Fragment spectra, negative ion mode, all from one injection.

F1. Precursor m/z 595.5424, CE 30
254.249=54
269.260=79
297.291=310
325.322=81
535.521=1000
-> Ion formula C36H71N2O4-; adduct and structure open. Likely class: Fatty Acyls. tR 5.7 min.
Peak assignments: 535.521 C34H67N2O2- (loss of C2H4O2); 325.322 C20H41N2O-; 297.291 C18H37N2O-; 269.260 C16H33N2O-; 254.249 C16H32NO-

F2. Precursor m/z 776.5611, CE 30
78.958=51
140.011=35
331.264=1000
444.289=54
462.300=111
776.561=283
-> Ion C45H79NO7P-, likely [M-H]- of C45H80NO7P; structure open. tR 5.8 min.
Peak assignments: 776.561 C45H79NO7P- precursor; 462.300 C23H45NO6P-; 444.289 C23H43NO5P-; 331.264 C22H35O2-

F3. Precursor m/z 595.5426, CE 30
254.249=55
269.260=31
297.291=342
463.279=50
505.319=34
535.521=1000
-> Ion formula C36H71N2O4-; adduct and structure open. Likely class: Fatty Acyls. tR 5.7 min.
Peak assignments: 535.521 C34H67N2O2- (loss of C2H4O2); 297.291 C18H37N2O-; 254.249 C16H32NO-

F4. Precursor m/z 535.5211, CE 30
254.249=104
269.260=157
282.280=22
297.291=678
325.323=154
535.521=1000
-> Ion formula probably C34H67N2O2-. tR 5.7 min.
Peak assignments: 535.521 C34H67N2O2- precursor; 325.323 C20H41N2O-; 297.291 C18H37N2O-; 269.260 C16H33N2O-; 254.249 C16H32NO-

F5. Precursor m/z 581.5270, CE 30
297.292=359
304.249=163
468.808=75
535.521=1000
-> Ion formula C35H69N2O4-; adduct and structure open. tR 5.6 min.
Peak assignments: 535.521 C34H67N2O2- (loss of CH2O2); 304.249 C16H34NO4-; 297.292 C18H37N2O-

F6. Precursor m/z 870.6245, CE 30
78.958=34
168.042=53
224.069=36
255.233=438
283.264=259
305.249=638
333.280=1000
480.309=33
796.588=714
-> Fragments are those of a phosphatidylcholine. Mass fits PC 38:3, C46H86NO8P, as [M+CH3COO]-. tR 5.8 min.
Peak assignments: 796.588 C45H83NO8P- (loss of C3H6O2); 333.280 C22H37O2-; 305.249 C20H33O2-; 283.264 C18H35O2-; 255.233 C16H31O2-; 168.042 C4H11NO4P-

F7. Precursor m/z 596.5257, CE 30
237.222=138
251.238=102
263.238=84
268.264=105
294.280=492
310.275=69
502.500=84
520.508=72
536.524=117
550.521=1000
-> Ion formula C36H70NO5-; adduct and structure open. Likely class: Sphingolipids. tR 5.8 min.
Peak assignments: 550.521 C35H68NO3- (loss of CH2O2); 502.500 C34H64NO- (loss of C2H6O4); 310.275 C19H36NO2-; 294.280 C19H36NO-; 268.264 C17H34NO-; 263.238 C18H31O-; 251.238 C17H31O-; 237.222 C16H29O-

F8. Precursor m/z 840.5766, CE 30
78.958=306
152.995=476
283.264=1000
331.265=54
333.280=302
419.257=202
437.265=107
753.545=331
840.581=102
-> Level 3: PS 18:0_22:3 | C46H84NO10P | [M-H]-. Double-bond positions are not determined. tR 5.6 min.
Peak assignments: 840.581 C46H83NO10P- precursor; 753.545 C43H78O8P- (loss of C3H5NO2); 419.257 C21H40O6P-; 333.280 C22H37O2-; 331.265 C22H35O2-; 283.264 C18H35O2-; 152.995 C3H6O5P-

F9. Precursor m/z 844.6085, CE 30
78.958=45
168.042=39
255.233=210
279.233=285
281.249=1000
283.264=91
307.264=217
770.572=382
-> Fragments are those of a phosphatidylcholine. Mass fits PC 18:1_18:1, C44H84NO8P, as [M+CH3COO]-. Chain lengths come from the fragments; sn-positions and double-bond positions are open. tR 5.6 min.
Peak assignments: 770.572 C43H81NO8P- (loss of C3H6O2); 307.264 C20H35O2-; 283.264 C18H35O2-; 281.249 C18H33O2-; 279.233 C18H31O2-; 255.233 C16H31O2-

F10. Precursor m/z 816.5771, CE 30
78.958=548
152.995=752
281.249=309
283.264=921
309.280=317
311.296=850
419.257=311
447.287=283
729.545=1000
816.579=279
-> PS 38:1, C44H84NO10P, [M-H]-; phosphatidylserine by its class-specific fragments. Sum composition; the individual chains are not resolved. tR 5.6 min.
Peak assignments: 816.579 C44H83NO10P- precursor; 729.545 C41H78O8P- (loss of C3H5NO2); 419.257 C21H40O6P-; 311.296 C20H39O2-; 309.280 C20H37O2-; 283.264 C18H35O2-; 281.249 C18H33O2-

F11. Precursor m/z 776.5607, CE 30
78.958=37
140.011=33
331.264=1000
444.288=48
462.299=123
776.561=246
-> Ion C45H79NO7P-, likely [M-H]- of C45H80NO7P; structure open. Likely class: Glycerophospholipids. tR 5.7 min.
Peak assignments: 776.561 C45H79NO7P- precursor; 462.299 C23H45NO6P-; 444.288 C23H43NO5P-; 331.264 C22H35O2-

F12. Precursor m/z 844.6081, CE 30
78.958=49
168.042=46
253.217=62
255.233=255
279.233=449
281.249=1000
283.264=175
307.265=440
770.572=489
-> phosphatidylcholine; PC 18:1_18:1; C44H84NO8P; [M+CH3COO]-. Chain lengths come from the fragments; sn-positions and double-bond positions are open. tR 5.7 min.
Peak assignments: 770.572 C43H81NO8P- (loss of C3H6O2); 307.265 C20H35O2-; 283.264 C18H35O2-; 281.249 C18H33O2-; 279.233 C18H31O2-; 255.233 C16H31O2-; 253.217 C16H29O2-; 168.042 C4H11NO4P-

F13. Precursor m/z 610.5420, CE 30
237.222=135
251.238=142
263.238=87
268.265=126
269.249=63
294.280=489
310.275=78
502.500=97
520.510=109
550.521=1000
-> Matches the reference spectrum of Cer 35:1;O2: C35H69NO3, ion [M+CH3COO]-. Only the total of carbons and double bonds is known. tR 5.8 min.
Peak assignments: 550.521 C35H68NO3- (loss of C2H4O2); 520.510 C34H66NO2- (loss of C3H6O3); 502.500 C34H64NO-; 310.275 C19H36NO2-; 294.280 C19H36NO-; 269.249 C17H33O2-; 268.265 C17H34NO-; 263.238 C18H31O-; 251.238 C17H31O-; 237.222 C16H29O-

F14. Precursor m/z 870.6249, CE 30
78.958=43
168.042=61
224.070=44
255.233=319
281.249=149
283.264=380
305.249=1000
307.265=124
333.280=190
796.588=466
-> Lipid: PC 38:3 (C46H86NO8P, [M+CH3COO]-). Sum composition; the individual chains are not resolved. tR 5.7 min.
Peak assignments: 796.588 C45H83NO8P- (loss of C3H6O2); 333.280 C22H37O2-; 307.265 C20H35O2-; 305.249 C20H33O2-; 283.264 C18H35O2-; 281.249 C18H33O2-; 255.233 C16H31O2-; 224.070 C7H15NO5P-; 168.042 C4H11NO4P-

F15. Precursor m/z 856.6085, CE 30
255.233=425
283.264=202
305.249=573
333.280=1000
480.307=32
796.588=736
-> Level 3: PC 38:3 | C46H86NO8P | [M+HCOO]-. Sum composition; the individual chains are not resolved. tR 5.8 min.
Peak assignments: 796.588 C45H83NO8P- (loss of C2H4O2); 333.280 C22H37O2-; 305.249 C20H33O2-; 283.264 C18H35O2-; 255.233 C16H31O2-

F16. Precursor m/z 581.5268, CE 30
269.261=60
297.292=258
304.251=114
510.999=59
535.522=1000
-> Ion formula C35H69N2O4-; adduct and structure open. tR 5.7 min.
Peak assignments: 535.522 C34H67N2O2- (loss of CH2O2); 297.292 C18H37N2O-

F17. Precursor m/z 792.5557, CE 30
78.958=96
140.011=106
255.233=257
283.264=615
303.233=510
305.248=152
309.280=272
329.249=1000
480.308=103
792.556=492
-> PE 40:5, C45H80NO8P, [M-H]-; phosphatidylethanolamine by its class-specific fragments. Sum composition; the individual chains are not resolved. tR 5.7 min.
Peak assignments: 792.556 C45H79NO8P- precursor; 329.249 C22H33O2-; 309.280 C20H37O2-; 305.248 C20H33O2-; 303.233 C20H31O2-; 283.264 C18H35O2-; 255.233 C16H31O2-; 140.011 C6H4O4-•

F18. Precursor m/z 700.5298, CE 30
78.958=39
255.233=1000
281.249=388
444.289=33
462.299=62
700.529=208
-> Ion C39H75NO7P-, likely [M-H]- of C39H76NO7P; structure open. tR 5.8 min.
Peak assignments: 700.529 C39H75NO7P- precursor; 462.299 C23H45NO6P-; 281.249 C18H33O2-; 255.233 C16H31O2-

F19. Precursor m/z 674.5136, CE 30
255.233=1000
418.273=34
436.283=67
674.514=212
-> Ion C37H73NO7P-, likely [M-H]- of C37H74NO7P; structure open. Likely class: Glycerophospholipids. tR 5.7 min.
Peak assignments: 674.514 C37H73NO7P- precursor; 436.283 C21H43NO6P-; 255.233 C16H31O2-

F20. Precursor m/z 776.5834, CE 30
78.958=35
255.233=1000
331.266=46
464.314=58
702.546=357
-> Lipid PC O-32:1 (C40H80NO7P, [M+CH3COO]-), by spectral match. tR 5.6 min.
Peak assignments: 702.546 C39H77NO7P- (loss of C3H6O2); 464.314 C23H47NO6P-; 255.233 C16H31O2-

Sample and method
Organism: Homo sapiens
MS platform: Thermo Q Exactive HF hybrid Orbitrap
Study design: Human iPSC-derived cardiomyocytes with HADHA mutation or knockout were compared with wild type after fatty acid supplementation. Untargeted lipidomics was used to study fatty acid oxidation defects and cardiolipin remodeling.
Genotype: HADHA mutant
Treatment: fatty acid supplementation
Material: iPSC-derived cardiomyocytes
Time: 6 days
Method: reversed phase C18, negative mode
Mass range: lowmz
Title: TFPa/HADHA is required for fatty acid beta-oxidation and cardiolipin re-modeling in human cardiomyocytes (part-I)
